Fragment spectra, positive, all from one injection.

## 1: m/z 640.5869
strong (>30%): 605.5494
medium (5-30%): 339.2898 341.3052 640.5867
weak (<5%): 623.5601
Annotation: Ion C39H78NO5+, likely [M+NH4]+ of C39H74O5; structure open. Class: Glycerolipids. (p = 1.00). It comes off at 8.4 min.
Peak formulas, by exact mass: 640.5867 precursor | 623.5601 C39H75O5+ | 605.5494 C39H73O4+ | 341.3052 C21H41O3+ | 339.2898 C21H39O3+

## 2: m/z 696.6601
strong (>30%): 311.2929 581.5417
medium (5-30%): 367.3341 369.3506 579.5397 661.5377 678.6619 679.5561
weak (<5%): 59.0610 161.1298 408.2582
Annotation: Unknown. It comes off at 8.2 min.

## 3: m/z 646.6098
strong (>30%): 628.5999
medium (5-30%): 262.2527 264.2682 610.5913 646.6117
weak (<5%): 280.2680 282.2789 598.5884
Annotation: Ion C42H80NO3+, likely [M+H]+ of C42H79NO3; structure open. Class: Sphingolipids. (p = 0.99). It comes off at 8.1 min.
Peak formulas, by exact mass: 646.6117 precursor | 628.5999 C42H78NO2+ | 610.5913 C42H76NO+ | 282.2789 C18H36NO+ | 264.2682 C18H34N+ | 262.2527 C18H32N+

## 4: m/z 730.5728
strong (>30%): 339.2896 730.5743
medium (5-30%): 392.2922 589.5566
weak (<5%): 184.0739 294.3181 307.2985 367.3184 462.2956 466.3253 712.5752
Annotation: Ion formula C41H81NO7P+; adduct and structure open. Class: Glycerophospholipids. (p = 1.00). It comes off at 7.8 min.
Peak formulas, by exact mass: 730.5743 precursor | 589.5566 C39H73O3+ | 462.2956 C23H45NO6P+ | 392.2922 C20H43NO4P+ | 339.2896 C21H39O3+ | 307.2985 C21H39O+ | 184.0739 C5H15NO4P+

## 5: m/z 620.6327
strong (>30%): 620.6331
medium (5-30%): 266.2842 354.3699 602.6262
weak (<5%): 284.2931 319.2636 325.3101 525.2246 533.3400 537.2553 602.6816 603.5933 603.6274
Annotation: Ion formula C41H82NO2+; adduct and structure open. Class: Sphingolipids. (p = 1.00). It comes off at 8.8 min.
Peak formulas, by exact mass: 620.6331 precursor | 602.6262 C41H80NO+ | 284.2931 C18H38NO+ | 266.2842 C18H36N+
Structure candidates for C41H81NO2 [M+H]+, most likely first: CCCCCCCCCCCCCC=CC(O)C(C)NC(=O)CCCCCCCCCCCCCCCCCCCCCC (in silico) 21% | not listed 79%

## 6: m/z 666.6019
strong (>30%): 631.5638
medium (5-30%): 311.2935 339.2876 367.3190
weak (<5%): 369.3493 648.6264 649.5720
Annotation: Ion C41H80NO5+, likely [M+NH4]+ of C41H76O5; structure open. Class: Glycerolipids. (p = 0.99). It comes off at 8.5 min.
Peak formulas, by exact mass: 631.5638 C41H75O4+ | 367.3190 C23H43O3+ | 339.2876 C21H39O3+ | 311.2935 C20H39O2+

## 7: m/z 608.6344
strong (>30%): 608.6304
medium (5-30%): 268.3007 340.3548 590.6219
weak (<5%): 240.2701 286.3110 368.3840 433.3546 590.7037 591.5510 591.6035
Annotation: Ion C40H82NO2+, likely [M+H]+ of C40H81NO2; structure open. Class: Fatty Acyls. (p = 1.00). It comes off at 8.9 min.
Peak formulas, by exact mass: 608.6304 precursor | 590.6219 C40H80NO+ | 286.3110 C18H40NO+ | 268.3007 C18H38N+
Structure candidates for C40H81NO2 [M+H]+, most likely first: N-[(2S,3R)-3-hydroxyoctadecan-2-yl]docosanamide, CCCCCCCCCCCCCCCCCCCCCC(=O)NC(C)C(O)CCCCCCCCCCCCCCC 30% | CCCCCCCCCCCCCCCCCCCCCC(=O)NC(CO)CCCCCCCCCCCCCCCC (in silico) 5% | not listed 65%

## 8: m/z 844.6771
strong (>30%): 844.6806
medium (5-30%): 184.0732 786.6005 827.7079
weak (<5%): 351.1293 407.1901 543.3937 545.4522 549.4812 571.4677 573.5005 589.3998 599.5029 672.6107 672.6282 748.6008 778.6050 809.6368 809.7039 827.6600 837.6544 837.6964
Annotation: Fragments are those of a phosphatidylcholine. Mass fits PC 40:1, C48H94NO8P, as [M+H]+. It comes off at 8.9 min.
Peak formulas, by exact mass: 844.6806 precursor | 809.6368 C48H90O7P+ | 786.6005 C44H85NO8P+ | 748.6008 C45H83NO5P+ | 672.6282 C44H82NO3+ | 573.5005 C34H70O4P+ | 184.0732 C5H15NO4P+

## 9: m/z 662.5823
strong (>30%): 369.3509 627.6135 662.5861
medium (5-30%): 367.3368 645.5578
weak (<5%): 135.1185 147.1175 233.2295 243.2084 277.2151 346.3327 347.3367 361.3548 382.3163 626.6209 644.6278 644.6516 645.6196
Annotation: Level 3: CE 18:4 | C45H72O2 | [M+NH4]+. The chain is known only by its carbons and double bonds. It comes off at 9.0 min.
Peak formulas, by exact mass: 662.5861 precursor | 645.5578 C45H73O2+ | 369.3509 C27H45+ | 367.3368 C27H43+ | 277.2151 C18H29O2+

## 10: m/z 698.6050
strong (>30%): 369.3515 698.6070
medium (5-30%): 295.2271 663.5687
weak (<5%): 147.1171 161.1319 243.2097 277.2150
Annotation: Ion C45H80NO4+, likely [M+NH4]+ of C45H76O4; structure open. Class: Steroids and steroid derivatives. (p = 0.99). It comes off at 8.5 min.
Peak formulas, by exact mass: 698.6070 precursor | 663.5687 C45H75O3+ | 369.3515 C27H45+ | 295.2271 C18H31O3+

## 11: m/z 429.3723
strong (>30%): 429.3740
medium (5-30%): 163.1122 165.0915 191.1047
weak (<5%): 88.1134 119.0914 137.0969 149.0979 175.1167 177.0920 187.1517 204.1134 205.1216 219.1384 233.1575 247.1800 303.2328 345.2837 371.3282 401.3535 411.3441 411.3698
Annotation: Ion formula C29H49O2+; adduct and structure open. (p = 0.98). It comes off at 8.8 min.
Peak formulas, by exact mass: 429.3740 precursor | 219.1384 C14H19O2+ | 205.1216 C13H17O2+ | 165.0915 C10H13O2+ | 163.1122 C11H15O+ | 137.0969 C9H13O+

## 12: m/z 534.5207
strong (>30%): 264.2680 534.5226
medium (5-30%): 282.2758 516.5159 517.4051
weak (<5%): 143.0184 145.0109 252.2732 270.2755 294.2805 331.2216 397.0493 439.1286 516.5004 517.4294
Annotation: [M+H-H2O]+ of Cer 18:1;O2/17:0, C35H69NO3 (rule-based lipid annotation). It comes off at 8.5 min.
Peak formulas, by exact mass: 534.5226 precursor | 516.5159 C35H66NO+ | 264.2680 C18H34N+

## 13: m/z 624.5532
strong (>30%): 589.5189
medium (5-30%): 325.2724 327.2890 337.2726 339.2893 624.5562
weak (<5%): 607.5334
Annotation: Best ion formula, uncertain: C38H74NO5+. It comes off at 7.8 min.
Peak formulas, by exact mass: 624.5562 precursor | 589.5189 C38H69O4+ | 339.2893 C21H39O3+ | 337.2726 C21H37O3+ | 327.2890 C20H39O3+ | 325.2724 C20H37O3+

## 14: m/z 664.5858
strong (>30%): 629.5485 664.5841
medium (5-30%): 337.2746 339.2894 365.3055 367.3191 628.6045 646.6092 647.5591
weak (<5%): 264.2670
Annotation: Best ion formula, uncertain: C41H78NO5+. It comes off at 8.2 min.
Peak formulas, by exact mass: 664.5841 precursor | 647.5591 C41H75O5+ | 629.5485 C41H73O4+ | 367.3191 C23H43O3+ | 365.3055 C23H41O3+ | 339.2894 C21H39O3+ | 337.2746 C21H37O3+ | 264.2670 C18H34N+

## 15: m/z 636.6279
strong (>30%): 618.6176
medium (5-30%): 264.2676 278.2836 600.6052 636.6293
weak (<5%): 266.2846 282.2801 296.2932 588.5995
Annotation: Ion C41H82NO3+, likely [M+H]+ of C41H81NO3; structure open. Class: Sphingolipids. (p = 0.99). It comes off at 8.6 min.
Peak formulas, by exact mass: 636.6293 precursor | 618.6176 C41H80NO2+ | 600.6052 C41H78NO+ | 282.2801 C18H36NO+ | 278.2836 C19H36N+ | 264.2676 C18H34N+

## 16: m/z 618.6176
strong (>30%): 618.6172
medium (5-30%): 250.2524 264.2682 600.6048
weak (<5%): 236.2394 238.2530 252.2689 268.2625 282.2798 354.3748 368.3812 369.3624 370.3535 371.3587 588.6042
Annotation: Cer 41:1;O2, C41H81NO3, [M+H-H2O]+; ceramide by its class-specific fragments. It comes off at 8.7 min.
Peak formulas, by exact mass: 618.6172 precursor | 600.6048 C41H78NO+ | 588.6042 C40H78NO+ | 282.2798 C18H36NO+ | 268.2625 C17H34NO+ | 264.2682 C18H34N+ | 252.2689 C17H34N+ | 250.2524 C17H32N+

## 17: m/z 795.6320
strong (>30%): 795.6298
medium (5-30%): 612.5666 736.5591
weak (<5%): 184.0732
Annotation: Ion C44H89N2NaO6P+, likely [M+Na]+ of C44H89N2O6P; structure open. Class: Sphingolipids. (p = 0.95). It comes off at 7.8 min.
Peak formulas, by exact mass: 795.6298 precursor | 736.5591 C41H80NNaO6P+ | 612.5666 C39H75NNaO2+

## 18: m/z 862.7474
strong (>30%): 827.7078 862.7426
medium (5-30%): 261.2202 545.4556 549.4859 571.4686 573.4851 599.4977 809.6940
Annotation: Ion C53H100NO7+, likely [M+NH4]+ of C53H96O7; structure open. (p = 0.94). It comes off at 9.0 min.
Peak formulas, by exact mass: 862.7426 precursor | 827.7078 C53H95O6+ | 573.4851 C37H65O4+ | 549.4859 C35H65O4+ | 545.4556 C35H61O4+ | 261.2202 C18H29O+

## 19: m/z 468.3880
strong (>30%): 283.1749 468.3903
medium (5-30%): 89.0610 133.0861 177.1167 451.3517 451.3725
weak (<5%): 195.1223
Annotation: Ion C24H54NO7+, likely [M+NH4]+ of C24H50O7; structure open. Class: Organooxygen compounds. (p = 0.96). It comes off at 8.4 min.
Peak formulas, by exact mass: 468.3903 precursor | 283.1749 C12H27O7+
Structure candidates for C24H50O7 [M+NH4]+, most likely first: Hexaethylene glycol monododecyl ether, CCCCCCCCCCCCOCCOCCOCCOCCOCCOCCO 19% | CCCCCCCCCCC(C)OCCOCCOCCOCCOCCOCCO (in silico) 8% | not listed 73%

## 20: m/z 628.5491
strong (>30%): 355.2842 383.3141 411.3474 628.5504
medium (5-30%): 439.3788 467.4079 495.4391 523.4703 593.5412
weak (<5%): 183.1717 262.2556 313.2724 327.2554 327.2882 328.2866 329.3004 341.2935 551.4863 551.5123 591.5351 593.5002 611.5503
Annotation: Lipid: TG 34:0 (C37H70O6, [M+NH4]+). It comes off at 8.3 min.
Peak formulas, by exact mass: 628.5504 precursor | 523.4703 C33H63O4+ | 495.4391 C31H59O4+ | 467.4079 C29H55O4+ | 439.3788 C27H51O4+ | 411.3474 C25H47O4+ | 383.3141 C23H43O4+ | 355.2842 C21H39O4+ | 313.2724 C19H37O3+

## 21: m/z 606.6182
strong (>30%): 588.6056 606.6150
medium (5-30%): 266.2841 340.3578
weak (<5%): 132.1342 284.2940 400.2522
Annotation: Ion formula C40H80NO2+; adduct and structure open. Class: Sphingolipids. (p = 1.00). It comes off at 8.6 min.
Peak formulas, by exact mass: 606.6150 precursor | 588.6056 C40H78NO+ | 340.3578 C22H46NO+ | 284.2940 C18H38NO+ | 266.2841 C18H36N+

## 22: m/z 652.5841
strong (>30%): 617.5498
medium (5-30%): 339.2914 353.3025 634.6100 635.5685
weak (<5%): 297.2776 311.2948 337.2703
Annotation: Ion C40H78NO5+, likely [M+NH4]+ of C40H74O5; structure open. Class: Glycerolipids. (p = 0.98). It comes off at 8.3 min.
Peak formulas, by exact mass: 617.5498 C40H73O4+ | 339.2914 C24H37N+• | 297.2776 C19H37O2+

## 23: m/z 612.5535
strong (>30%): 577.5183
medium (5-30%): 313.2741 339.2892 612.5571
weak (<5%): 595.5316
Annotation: Ion C37H74NO5+, likely [M+NH4]+ of C37H70O5; structure open. Class: Glycerolipids. (p = 0.97). It comes off at 8.1 min.
Peak formulas, by exact mass: 612.5571 precursor | 577.5183 C37H69O4+ | 339.2892 C21H39O3+ | 313.2741 C19H37O3+

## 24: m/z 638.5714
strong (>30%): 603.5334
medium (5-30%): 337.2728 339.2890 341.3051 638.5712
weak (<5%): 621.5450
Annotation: Ion C39H76NO5+, likely [M+NH4]+ of C39H72O5; structure open. Class: Glycerolipids. (p = 0.97). It comes off at 8.1 min.
Peak formulas, by exact mass: 638.5712 precursor | 603.5334 C39H71O4+ | 341.3051 C21H41O3+ | 339.2890 C21H39O3+ | 337.2728 C21H37O3+

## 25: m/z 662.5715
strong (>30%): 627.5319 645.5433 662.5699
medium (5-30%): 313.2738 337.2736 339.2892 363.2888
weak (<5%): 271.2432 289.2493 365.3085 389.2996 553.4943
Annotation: Ion C41H76NO5+, likely [M+NH4]+ of C41H72O5; structure open. Class: Glycerolipids. (p = 0.99). It comes off at 7.9 min.
Peak formulas, by exact mass: 662.5699 precursor | 645.5433 C41H73O5+ | 627.5319 C41H71O4+ | 363.2888 C23H39O3+ | 339.2892 C21H39O3+ | 337.2736 C21H37O3+ | 313.2738 C19H37O3+

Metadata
Sample metadata: run type: pooled QC; method: positive mode
Data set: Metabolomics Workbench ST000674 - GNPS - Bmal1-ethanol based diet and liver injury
Keywords: Metabolomics Workbench, ST000674, MS analysis
Accession: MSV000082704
